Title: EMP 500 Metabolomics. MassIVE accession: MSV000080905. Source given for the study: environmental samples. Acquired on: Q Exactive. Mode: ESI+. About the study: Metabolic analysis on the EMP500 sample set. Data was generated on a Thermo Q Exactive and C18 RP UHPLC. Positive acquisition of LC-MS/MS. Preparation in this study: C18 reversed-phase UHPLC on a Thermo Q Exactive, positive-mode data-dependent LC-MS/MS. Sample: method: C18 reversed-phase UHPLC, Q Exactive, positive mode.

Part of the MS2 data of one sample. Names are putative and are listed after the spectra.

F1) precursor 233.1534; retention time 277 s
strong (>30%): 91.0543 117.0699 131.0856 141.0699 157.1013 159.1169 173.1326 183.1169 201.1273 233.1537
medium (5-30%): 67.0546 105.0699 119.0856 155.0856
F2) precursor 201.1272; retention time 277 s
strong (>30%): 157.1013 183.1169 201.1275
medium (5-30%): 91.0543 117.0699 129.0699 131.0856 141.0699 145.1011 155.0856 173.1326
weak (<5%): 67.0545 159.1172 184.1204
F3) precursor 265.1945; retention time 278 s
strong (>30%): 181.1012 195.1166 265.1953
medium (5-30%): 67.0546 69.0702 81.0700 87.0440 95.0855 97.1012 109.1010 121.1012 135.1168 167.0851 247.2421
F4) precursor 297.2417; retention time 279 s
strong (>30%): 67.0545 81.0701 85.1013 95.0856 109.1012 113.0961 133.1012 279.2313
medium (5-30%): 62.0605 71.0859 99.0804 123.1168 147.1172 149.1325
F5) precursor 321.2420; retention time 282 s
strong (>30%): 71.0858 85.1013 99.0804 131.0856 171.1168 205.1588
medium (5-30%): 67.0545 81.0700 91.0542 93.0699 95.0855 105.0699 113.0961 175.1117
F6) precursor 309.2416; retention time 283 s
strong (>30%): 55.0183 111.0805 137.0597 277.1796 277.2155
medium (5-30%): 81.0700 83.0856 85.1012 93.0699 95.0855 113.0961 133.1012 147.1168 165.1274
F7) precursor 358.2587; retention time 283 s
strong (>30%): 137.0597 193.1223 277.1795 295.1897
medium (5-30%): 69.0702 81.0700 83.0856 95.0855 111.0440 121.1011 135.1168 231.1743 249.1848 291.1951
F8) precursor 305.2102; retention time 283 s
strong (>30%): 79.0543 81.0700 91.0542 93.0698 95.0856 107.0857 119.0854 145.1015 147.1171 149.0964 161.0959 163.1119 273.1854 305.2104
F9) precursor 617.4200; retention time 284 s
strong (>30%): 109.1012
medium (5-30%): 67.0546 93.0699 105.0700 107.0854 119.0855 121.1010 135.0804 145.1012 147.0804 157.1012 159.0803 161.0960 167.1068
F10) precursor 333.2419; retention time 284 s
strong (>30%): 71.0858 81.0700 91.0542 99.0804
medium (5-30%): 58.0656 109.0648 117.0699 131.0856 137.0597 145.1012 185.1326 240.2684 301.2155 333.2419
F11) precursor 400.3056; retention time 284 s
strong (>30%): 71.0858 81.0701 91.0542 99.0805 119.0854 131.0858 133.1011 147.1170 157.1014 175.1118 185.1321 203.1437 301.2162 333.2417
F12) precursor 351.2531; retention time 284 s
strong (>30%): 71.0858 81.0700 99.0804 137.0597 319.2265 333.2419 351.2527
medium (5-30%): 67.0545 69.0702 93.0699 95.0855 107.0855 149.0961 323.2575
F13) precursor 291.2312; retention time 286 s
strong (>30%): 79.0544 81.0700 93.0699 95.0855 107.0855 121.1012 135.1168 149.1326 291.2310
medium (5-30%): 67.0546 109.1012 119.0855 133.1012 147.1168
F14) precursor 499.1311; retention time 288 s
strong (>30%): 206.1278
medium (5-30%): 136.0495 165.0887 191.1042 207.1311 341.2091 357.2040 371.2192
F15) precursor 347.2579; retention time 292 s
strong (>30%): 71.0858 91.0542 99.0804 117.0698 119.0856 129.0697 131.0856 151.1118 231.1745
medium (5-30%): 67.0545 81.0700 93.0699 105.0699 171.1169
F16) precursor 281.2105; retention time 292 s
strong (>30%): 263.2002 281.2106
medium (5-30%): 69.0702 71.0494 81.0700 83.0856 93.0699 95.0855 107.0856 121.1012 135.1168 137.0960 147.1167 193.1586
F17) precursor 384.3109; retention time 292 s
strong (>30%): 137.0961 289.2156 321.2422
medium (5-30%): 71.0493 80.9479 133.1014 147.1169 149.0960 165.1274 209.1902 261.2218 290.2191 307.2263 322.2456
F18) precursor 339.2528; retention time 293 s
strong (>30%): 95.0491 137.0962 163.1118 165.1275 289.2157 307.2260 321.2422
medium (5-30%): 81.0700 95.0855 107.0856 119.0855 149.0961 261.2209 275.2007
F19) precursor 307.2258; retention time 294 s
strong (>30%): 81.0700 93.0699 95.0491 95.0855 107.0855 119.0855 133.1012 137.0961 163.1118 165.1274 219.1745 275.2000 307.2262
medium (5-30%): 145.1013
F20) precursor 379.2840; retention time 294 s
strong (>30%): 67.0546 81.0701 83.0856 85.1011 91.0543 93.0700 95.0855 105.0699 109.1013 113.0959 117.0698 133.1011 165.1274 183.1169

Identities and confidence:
F1 (233.1534): Ion formula C15H21O2+; adduct and structure open.
F2 (201.1272): Ion formula C14H17O+; adduct and structure open. Possibly an in-source product of F1.
F3 (265.1945): Ion formula C20H25+; adduct and structure open.
F4 (297.2417): Ion formula C18H33O3+; adduct and structure open.
F5 (321.2420): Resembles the [M+H]+ spectrum of FA 18:3;O (m/z 295.2268); the precursor differs by +C2H2. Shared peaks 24, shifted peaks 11. Likely C20H32O3, observed as [M+H]+. Treat the relationship as a lead only.
F6 (309.2416): Ion formula C19H33O3+; adduct and structure open.
F7 (358.2587): Ion C19H36NO5+, likely [M+NH4]+ of C19H32O5; structure open.
Ranked candidates for C19H32O5 [M+NH4]+: COC(=O)CCCCCCCCCCC1(OC)OC(=O)C(C)=C1C 34% | not listed 66%
F8 (305.2102): Ion formula C19H29O3+; adduct and structure open.
F9 (617.4200): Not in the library, but it fragments like Fucoxanthin (CC(=O)OC1CC(C)(C)C(=C=CC(C)=CC=CC(C)=CC=CC=C(C)C=CC=C(C)C(=O)CC23OC2(C)CC(O)CC3(C)C)C(C)(O)C1) offset by -42.0106 = -C2H2O. 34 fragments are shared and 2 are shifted. So [M+H]+ of C40H56O5. Likely change: an acetyl group removed. Treat the relationship as a lead only.
F10 (333.2419): Ion formula C21H33O3+; adduct and structure open. Possibly an in-source product of F11.
F11 (400.3056): Ion C22H42NO5+, likely [M+NH4]+ of C22H38O5; structure open.
Ranked candidates for C22H38O5 [M+NH4]+: CCCCCC(=O)CCC1C(OC)CC(O)C1CC=CCCCC(=O)OC (in silico) 7% | misoprostol, CCCCC(C)(O)CC=CC1C(O)CC(=O)C1CCCCCCC(=O)OC 4% | not listed 89%
F12 (351.2531): Ion formula C21H35O4+; adduct and structure open.
F13 (291.2312): Ion formula C19H31O2+; adduct and structure open.
F14 (499.1311): Unassigned.
F15 (347.2579): Ion formula C22H35O3+; adduct and structure open.
F16 (281.2105): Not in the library, but it fragments like FA 18:3;O offset by -14.0157 = -CH2. 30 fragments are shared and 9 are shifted. Formula C17H28O3, [M+H]+. Most simply one CH2 fewer (demethylated form or lower homolog), position undetermined. The link is tentative.
F17 (384.3109): Ion C22H42NO4+, likely [M+NH4]+ of C22H38O4; structure open.
F18 (339.2528): Ion C20H35O4+, likely [M+H]+ of C20H34O4; structure open.
F19 (307.2258): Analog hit: FA 18:3;O2 | [M+H-H2O]+ | delta +14.0157 | +CH2. (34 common, 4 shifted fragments) Ion formula C19H31O3+. Probably one more CH2 (methylated form or homolog); the site is not known. The scaffold is a hypothesis. May be an in-source fragment of F17.
F20 (379.2840): Ion formula C23H39O4+; adduct and structure open.
